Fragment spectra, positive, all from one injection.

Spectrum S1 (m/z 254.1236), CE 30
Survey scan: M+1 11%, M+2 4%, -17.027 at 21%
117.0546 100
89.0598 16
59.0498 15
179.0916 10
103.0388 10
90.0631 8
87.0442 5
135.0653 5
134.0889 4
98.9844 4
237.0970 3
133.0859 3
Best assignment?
Ion C9H20NO7+, likely [M+NH4]+ of C9H16O7; structure open. RT = 5.2 min.
Fragment ions: 179.0916 C7H15O5+; 135.0653 C5H11O4+; 117.0546 C5H9O3+; 103.0388 C4H7O3+; 89.0598 C4H9O2+; 87.0442 C4H7O2+; 59.0498 C3H7O+

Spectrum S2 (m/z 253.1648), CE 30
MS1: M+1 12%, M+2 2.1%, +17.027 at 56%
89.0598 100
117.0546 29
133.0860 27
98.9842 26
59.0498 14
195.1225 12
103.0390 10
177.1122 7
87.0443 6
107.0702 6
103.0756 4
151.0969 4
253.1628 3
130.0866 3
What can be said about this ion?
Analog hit: Tetraethyleneglycol monobutyl ether | CCCCOCCOCCOCCOCCO | [M+H]+ | delta +1.9793 | +O -CH2. 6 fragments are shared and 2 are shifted. Formula C11H24O6, [M+H]+. The scaffold is a hypothesis. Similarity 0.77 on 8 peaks. RT = 5.1 min.
Fragment ions: 253.1628 precursor; 195.1225 C8H19O5+; 177.1122 C8H17O4+; 151.0969 C6H15O4+; 107.0702 C4H11O3+; 103.0756 C5H11O2+; 89.0598 C4H9O2+; 87.0443 C4H7O2+; 59.0498 C3H7O+

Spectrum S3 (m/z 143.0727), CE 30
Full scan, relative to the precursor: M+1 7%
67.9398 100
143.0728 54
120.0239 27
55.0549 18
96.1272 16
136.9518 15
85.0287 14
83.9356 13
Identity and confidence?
No annotation. RT = 4.5 min

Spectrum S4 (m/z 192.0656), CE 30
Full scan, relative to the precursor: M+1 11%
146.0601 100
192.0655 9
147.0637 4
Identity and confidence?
Ion C10H10NO3+, likely [M+H]+ of C10H9NO3; structure open. RT = 5.3 min.
Ranked candidates for C10H9NO3 [M+H]+: 22% (2-oxo-2,3-dihydro-1H-indol-3-yl)acetic acid, O=C(O)CC1C(O)=Nc2ccccc21; 6% 3-oxo-2,4-dihydro-1H-quinoline-2-carboxylic acid, O=C(O)C1Nc2ccccc2CC1=O; 3% 2-oxo-1,2,3,4-tetrahydroquinoline-4-carboxylic acid, O=C(O)C1CC(O)=Nc2ccccc21; 3% 5-hydroxyindole-3-acetic acid, O=C(O)Cc1c[nH]c2ccc(O)cc12; 66% none of these
Fragment ions: 192.0655 precursor; 146.0601 C9H8NO+

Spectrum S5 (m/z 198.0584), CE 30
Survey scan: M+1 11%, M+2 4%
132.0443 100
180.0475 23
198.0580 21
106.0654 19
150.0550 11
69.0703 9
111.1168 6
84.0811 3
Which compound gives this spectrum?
Ion formula probably C9H12NO2S+. RT = 4.3 min.
Fragment ions: 198.0580 precursor; 180.0475 C9H10NOS+; 150.0550 C8H8NO2+; 132.0443 C8H6NO+; 106.0654 C7H8N+; 69.0703 C5H9+

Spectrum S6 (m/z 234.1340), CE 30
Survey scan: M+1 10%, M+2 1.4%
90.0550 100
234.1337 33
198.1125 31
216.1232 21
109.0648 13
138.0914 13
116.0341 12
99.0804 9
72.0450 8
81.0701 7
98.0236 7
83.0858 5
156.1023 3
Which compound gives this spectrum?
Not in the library, but it fragments like pantothenic acid (CC(C)(CO)C(O)C(=O)NCCC(=O)O) offset by +14.0157 = +CH2. 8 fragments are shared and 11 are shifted. Formula C10H19NO5, [M+H]+. Treat the relationship as a lead only. RT = 4.9 min.
Fragment ions: 234.1337 precursor; 216.1232 C10H18NO4+; 198.1125 C10H16NO3+; 156.1023 C8H14NO2+; 138.0914 C8H12NO+; 116.0341 C4H6NO3+; 109.0648 C7H9O+; 99.0804 C6H11O+; 98.0236 C4H4NO2+; 90.0550 C3H8NO2+; 83.0858 C6H11+; 81.0701 C6H9+; 72.0450 C3H6NO+

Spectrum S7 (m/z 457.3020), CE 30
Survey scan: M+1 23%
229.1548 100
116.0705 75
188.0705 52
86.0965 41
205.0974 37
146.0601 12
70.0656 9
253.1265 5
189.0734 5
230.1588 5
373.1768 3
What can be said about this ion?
Ion formula C22H41N4O6+; adduct and structure open. RT = 4.6 min.
Fragment ions: 229.1548 C11H21N2O3+; 205.0974 C11H13N2O2+; 188.0705 C11H10NO2+; 146.0601 C9H8NO+; 116.0705 C5H10NO2+; 86.0965 C5H12N+; 70.0656 C4H8N+

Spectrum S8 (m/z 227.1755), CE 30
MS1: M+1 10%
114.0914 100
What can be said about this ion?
Ion formula C12H23N2O2+; adduct and structure open. RT = 5.1 min.
Fragment ions: 114.0914 C6H12NO+

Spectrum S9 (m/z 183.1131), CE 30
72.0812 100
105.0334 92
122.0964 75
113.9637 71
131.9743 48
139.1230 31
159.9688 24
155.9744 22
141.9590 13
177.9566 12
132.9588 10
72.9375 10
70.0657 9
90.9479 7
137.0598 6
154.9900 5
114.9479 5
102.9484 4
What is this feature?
Ion formula C9H15N2O2+; adduct and structure open. This ion alone may not settle the call. RT = 4.6 min.
Fragment ions: 139.1230 C8H15N2+; 137.0598 C8H9O2+; 122.0964 C8H12N+; 105.0334 C7H5O+; 72.0812 C4H10N+; 70.0657 C4H8N+

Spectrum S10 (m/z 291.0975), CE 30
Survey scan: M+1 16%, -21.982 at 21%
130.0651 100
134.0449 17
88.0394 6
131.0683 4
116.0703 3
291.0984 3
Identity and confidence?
Ion formula C14H15N2O5+; adduct and structure open. RT = 5.1 min.
Fragment ions: 291.0984 precursor; 134.0449 C4H8NO4+; 130.0651 C9H8N+; 88.0394 C3H6NO2+

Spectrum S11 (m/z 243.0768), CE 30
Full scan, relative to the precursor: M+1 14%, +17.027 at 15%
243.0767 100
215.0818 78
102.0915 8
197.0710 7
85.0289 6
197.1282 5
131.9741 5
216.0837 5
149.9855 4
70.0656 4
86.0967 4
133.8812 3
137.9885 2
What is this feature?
Ion C13H11N2O3+, likely [M+H]+ of C13H10N2O3; structure open. RT = 5.0 min.
Fragment ions: 243.0767 precursor; 215.0818 C12H11N2O2+; 197.0710 C12H9N2O+; 85.0289 C4H5O2+

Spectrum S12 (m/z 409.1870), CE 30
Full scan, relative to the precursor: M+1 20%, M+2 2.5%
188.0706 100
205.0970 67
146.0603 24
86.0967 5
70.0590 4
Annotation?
Ion formula C22H25N4O4+; adduct and structure open. RT = 4.4 min.
Fragment ions: 205.0970 C11H13N2O2+; 188.0706 C11H10NO2+; 146.0603 C9H8NO+; 86.0967 C5H12N+

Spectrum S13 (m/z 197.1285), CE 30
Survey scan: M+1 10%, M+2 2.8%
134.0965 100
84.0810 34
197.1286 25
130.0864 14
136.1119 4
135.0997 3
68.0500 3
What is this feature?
Ion formula C10H17N2O2+; adduct and structure open. RT = 5.1 min.
Fragment ions: 197.1286 precursor; 134.0965 C9H12N+; 130.0864 C6H12NO2+; 84.0810 C5H10N+

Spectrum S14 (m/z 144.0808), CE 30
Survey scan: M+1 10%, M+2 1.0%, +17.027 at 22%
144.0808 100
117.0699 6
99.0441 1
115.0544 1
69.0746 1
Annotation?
Ion formula C10H10N+; adduct and structure open. RT = 5.1 min.
Fragment ions: 144.0808 precursor; 117.0699 C9H9+; 115.0544 C9H7+

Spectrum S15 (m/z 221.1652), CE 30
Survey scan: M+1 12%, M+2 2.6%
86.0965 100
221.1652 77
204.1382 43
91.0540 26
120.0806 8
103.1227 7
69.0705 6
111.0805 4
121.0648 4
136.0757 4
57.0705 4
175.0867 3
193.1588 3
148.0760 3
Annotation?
Ion C13H21N2O+, likely [M+H]+ of C13H20N2O; structure open. Class: Benzene and substituted derivatives. RT = 4.7 min.
Ranked candidates for C13H20N2O [M+H]+: 23% N-(5-aminopentyl)-2-phenylacetamide, NCCCCCNC(=O)Cc1ccccc1 (in silico); 77% none of these
Fragment ions: 221.1652 precursor; 204.1382 C13H18NO+; 120.0806 C8H10N+; 103.1227 C5H15N2+; 91.0540 C7H7+; 86.0965 C5H12N+; 69.0705 C5H9+

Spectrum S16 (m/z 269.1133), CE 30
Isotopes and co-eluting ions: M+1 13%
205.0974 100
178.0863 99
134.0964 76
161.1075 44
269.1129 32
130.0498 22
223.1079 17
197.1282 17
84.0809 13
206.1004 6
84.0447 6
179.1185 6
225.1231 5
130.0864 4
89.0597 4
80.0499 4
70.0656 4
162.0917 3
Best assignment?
Ion C12H17N2O5+, likely [M+H]+ of C12H16N2O5; structure open. RT = 5.3 min.
Ranked candidates for C12H16N2O5 [M+H]+: 18% NC(CCCCn1c(C=O)ccc1C(=O)O)C(=O)O (in silico); 82% none of these
Fragment ions: 269.1129 precursor; 225.1231 C11H17N2O3+; 223.1079 C11H15N2O3+; 205.0974 C11H13N2O2+; 197.1282 C10H17N2O2+; 179.1185 C10H15N2O+; 178.0863 C10H12NO2+; 161.1075 C10H13N2+; 134.0964 C9H12N+; 130.0864 C6H12NO2+; 130.0498 C5H8NO3+; 89.0597 C4H9O2+; 84.0809 C5H10N+; 84.0447 C4H6NO+

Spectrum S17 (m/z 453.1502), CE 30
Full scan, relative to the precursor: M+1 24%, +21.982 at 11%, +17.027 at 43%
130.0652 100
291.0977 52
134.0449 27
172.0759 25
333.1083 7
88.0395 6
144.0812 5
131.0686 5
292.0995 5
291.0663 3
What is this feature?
Ion C20H25N2O10+, likely [M+H]+ of C20H24N2O10; structure open. RT = 5.0 min.
Ranked candidates for C20H24N2O10 [M+H]+: 16% O=C(O)CC(NC(=O)Cc1cn(C2OC(CO)C(O)C(O)C2O)c2ccccc12)C(=O)O (in silico); 84% none of these
Fragment ions: 333.1083 C16H17N2O6+; 291.0977 C14H15N2O5+; 172.0759 C11H10NO+; 144.0812 C10H10N+; 134.0449 C4H8NO4+; 130.0652 C9H8N+; 88.0395 C3H6NO2+

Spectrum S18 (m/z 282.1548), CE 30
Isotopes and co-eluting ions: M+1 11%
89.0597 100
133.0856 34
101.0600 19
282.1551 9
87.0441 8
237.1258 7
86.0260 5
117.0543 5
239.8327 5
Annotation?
Ion formula C11H24NO7+; adduct and structure open. RT = 5.2 min.
Fragment ions: 282.1551 precursor; 117.0543 C5H9O3+; 101.0600 C5H9O2+; 89.0597 C4H9O2+; 87.0441 C4H7O2+

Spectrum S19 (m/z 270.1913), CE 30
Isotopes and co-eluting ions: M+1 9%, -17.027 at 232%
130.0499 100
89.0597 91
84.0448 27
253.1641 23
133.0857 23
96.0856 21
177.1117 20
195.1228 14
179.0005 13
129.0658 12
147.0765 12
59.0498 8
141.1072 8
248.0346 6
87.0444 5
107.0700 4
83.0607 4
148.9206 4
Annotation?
Ion formula C11H28NO6+; adduct and structure open. RT = 5.1 min.
Fragment ions: 253.1641 C11H25O6+; 195.1228 C8H19O5+; 177.1117 C8H17O4+; 107.0700 C4H11O3+; 89.0597 C4H9O2+; 87.0444 C4H7O2+; 59.0498 C3H7O+

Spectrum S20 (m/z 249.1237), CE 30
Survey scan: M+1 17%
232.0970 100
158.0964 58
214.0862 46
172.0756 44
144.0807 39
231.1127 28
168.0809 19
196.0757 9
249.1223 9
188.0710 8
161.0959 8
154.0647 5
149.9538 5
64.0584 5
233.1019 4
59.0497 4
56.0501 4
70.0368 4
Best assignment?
Ion C13H17N2O3+, likely [M+H]+ of C13H16N2O3; structure open. RT = 4.7 min.
Ranked candidates for C13H16N2O3 [M+H]+: 19% 2-amino-3-[2-(2-hydroxyethyl)-1H-indol-3-yl]propanoic acid, NC(Cc1c(CCO)[nH]c2ccccc12)C(=O)O; 3% NC(CC12OCCC1Nc1ccccc12)C(=O)O; 3% NC(CC12CCOC1Nc1ccccc12)C(=O)O; 75% none of these
Fragment ions: 249.1223 precursor; 232.0970 C13H14NO3+; 231.1127 C13H15N2O2+; 214.0862 C13H12NO2+; 196.0757 C13H10NO+; 188.0710 C11H10NO2+; 172.0756 C11H10NO+; 168.0809 C12H10N+; 161.0959 C11H13O+; 158.0964 C11H12N+; 154.0647 C11H8N+; 144.0807 C10H10N+; 59.0497 C3H7O+; 56.0501 C3H6N+

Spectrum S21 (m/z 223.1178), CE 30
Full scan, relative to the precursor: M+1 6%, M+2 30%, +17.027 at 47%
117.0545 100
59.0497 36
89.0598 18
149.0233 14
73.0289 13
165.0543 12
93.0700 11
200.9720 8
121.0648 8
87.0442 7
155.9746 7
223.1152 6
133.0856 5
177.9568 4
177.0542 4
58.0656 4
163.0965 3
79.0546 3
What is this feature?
Ion C9H19O6+, likely [M+H]+ of C9H18O6; structure open. RT = 5.0 min.
Ranked candidates for C9H18O6 [M+H]+: 9% methyl 2-[2-[2-(2-hydroxyethoxy)ethoxy]ethoxy]acetate, COC(=O)COCCOCCOCCO; 4% 2-[2-(2-hydroxyethoxy)ethoxy]ethyl 2-methoxyacetate, COCC(=O)OCCOCCOCCO; 87% none of these
Fragment ions: 223.1152 precursor; 121.0648 C8H9O+; 117.0545 C5H9O3+; 93.0700 C7H9+; 89.0598 C4H9O2+; 87.0442 C4H7O2+; 73.0289 C3H5O2+; 59.0497 C3H7O+

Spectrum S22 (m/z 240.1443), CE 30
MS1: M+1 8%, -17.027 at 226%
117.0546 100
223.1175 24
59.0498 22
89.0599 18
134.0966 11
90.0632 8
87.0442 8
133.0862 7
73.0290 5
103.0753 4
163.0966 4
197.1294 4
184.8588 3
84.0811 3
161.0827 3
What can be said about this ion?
Ion formula C9H22NO6+; adduct and structure open. Class: Carboxylic acids and derivatives. RT = 5.0 min.
Fragment ions: 223.1175 C9H19O6+; 163.0966 C7H15O4+; 117.0546 C5H9O3+; 103.0753 C5H11O2+; 89.0599 C4H9O2+; 87.0442 C4H7O2+; 73.0290 C3H5O2+; 59.0498 C3H7O+

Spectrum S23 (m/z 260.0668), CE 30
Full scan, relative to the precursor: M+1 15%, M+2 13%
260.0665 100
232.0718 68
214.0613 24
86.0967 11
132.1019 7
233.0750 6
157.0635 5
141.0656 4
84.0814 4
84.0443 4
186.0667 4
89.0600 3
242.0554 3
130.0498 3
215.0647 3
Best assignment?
C12H10N3O4+ fits the precursor and fragments; [M+H]+ of C12H9N3O4. Structure not assigned. RT = 4.7 min.
Fragment ions: 260.0665 precursor; 242.0554 C12H8N3O3+; 232.0718 C11H10N3O3+; 214.0613 C11H8N3O2+; 186.0667 C10H8N3O+; 84.0443 C4H6NO+

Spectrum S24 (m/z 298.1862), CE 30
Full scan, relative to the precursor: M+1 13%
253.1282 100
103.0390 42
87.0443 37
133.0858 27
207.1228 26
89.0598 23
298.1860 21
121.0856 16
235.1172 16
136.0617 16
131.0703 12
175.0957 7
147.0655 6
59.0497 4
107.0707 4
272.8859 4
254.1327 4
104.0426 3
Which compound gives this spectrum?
Ion C12H28NO7+, likely [M+NH4]+ of C12H24O7; structure open. RT = 4.5 min.
Ranked candidates for C12H24O7 [M+NH4]+: 48% CCOC(=O)COCCOCCOCCOCCO; 52% none of these
Fragment ions: 298.1860 precursor; 253.1282 C10H21O7+; 235.1172 C10H19O6+; 207.1228 C9H19O5+; 147.0655 C6H11O4+; 131.0703 C6H11O3+; 121.0856 C5H13O3+; 103.0390 C4H7O3+; 89.0598 C4H9O2+; 87.0443 C4H7O2+; 59.0497 C3H7O+

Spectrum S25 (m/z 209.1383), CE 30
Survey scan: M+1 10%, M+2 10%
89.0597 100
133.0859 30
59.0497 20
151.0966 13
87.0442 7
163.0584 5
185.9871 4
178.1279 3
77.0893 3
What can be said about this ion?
Ion C9H21O5+, likely [M+H]+ of C9H20O5; structure open. RT = 4.5 min.
Ranked candidates for C9H20O5 [M+H]+: 16% 2-[2-[2-(2-hydroxyethoxy)ethoxy]ethoxy]propan-1-ol, CC(CO)OCCOCCOCCO (in silico); 6% COCCOCCOCCOCCO; 78% none of these
Fragment ions: 151.0966 C6H15O4+; 89.0597 C4H9O2+; 87.0442 C4H7O2+; 59.0497 C3H7O+

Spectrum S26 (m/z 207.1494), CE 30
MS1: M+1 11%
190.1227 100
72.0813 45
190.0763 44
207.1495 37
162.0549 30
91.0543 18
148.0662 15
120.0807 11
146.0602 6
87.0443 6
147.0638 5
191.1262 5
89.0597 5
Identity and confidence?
Ion C12H19N2O+, likely [M+H]+ of C12H18N2O; structure open. RT = 4.6 min.
Ranked candidates for C12H18N2O [M+H]+: 21% N-(4-aminobutyl)-2-phenylacetamide, NCCCCNC(=O)Cc1ccccc1 (in silico); 79% none of these
Fragment ions: 207.1495 precursor; 190.1227 C12H16NO+; 120.0807 C8H10N+; 91.0543 C7H7+; 72.0813 C4H10N+

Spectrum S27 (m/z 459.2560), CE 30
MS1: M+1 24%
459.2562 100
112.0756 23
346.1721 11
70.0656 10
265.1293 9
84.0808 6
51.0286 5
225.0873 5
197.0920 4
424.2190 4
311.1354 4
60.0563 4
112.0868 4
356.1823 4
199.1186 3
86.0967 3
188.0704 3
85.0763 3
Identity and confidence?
Ion C19H35N6O7+, likely [M+H]+ of C19H34N6O7; structure open. RT = 4.5 min.
Fragment ions: 459.2562 precursor; 424.2190 C19H30N5O6+; 356.1823 C16H26N3O6+; 346.1721 C13H24N5O6+; 311.1354 C13H19N4O5+; 265.1293 C12H17N4O3+; 199.1186 C8H15N4O2+; 197.0920 C9H13N2O3+; 188.0704 C11H10NO2+; 112.0868 C5H10N3+; 112.0756 C6H10NO+; 86.0967 C5H12N+; 85.0763 C4H9N2+; 84.0808 C5H10N+; 70.0656 C4H8N+

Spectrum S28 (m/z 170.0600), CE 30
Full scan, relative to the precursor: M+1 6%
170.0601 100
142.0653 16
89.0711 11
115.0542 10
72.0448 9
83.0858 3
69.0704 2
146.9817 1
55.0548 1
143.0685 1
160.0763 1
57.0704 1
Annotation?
Ion formula C11H8NO+; adduct and structure open. RT = 4.5 min.
Ranked candidates for C11H9NO2 [M+H-H2O]+: 50% Indoleacrylic acid, O=C(O)C=Cc1c[nH]c2ccccc12; 9% 3-amino-2-naphthoic acid, Nc1cc2ccccc2cc1C(=O)O; 41% none of these
Fragment ions: 170.0601 precursor; 142.0653 C10H8N+; 115.0542 C9H7+

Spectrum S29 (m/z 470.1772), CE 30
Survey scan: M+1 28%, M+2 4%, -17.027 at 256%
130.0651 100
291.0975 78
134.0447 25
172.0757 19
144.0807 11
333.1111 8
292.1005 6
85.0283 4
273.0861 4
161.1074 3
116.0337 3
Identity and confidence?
Ion formula C20H28N3O10+; adduct and structure open. This ion alone may not settle the call. RT = 5.1 min.
Fragment ions: 291.0975 C14H15N2O5+; 172.0757 C11H10NO+; 144.0807 C10H10N+; 134.0447 C4H8NO4+; 130.0651 C9H8N+; 85.0283 C4H5O2+

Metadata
Mass spectrometer: Thermo Scientific Q Exactive Plus
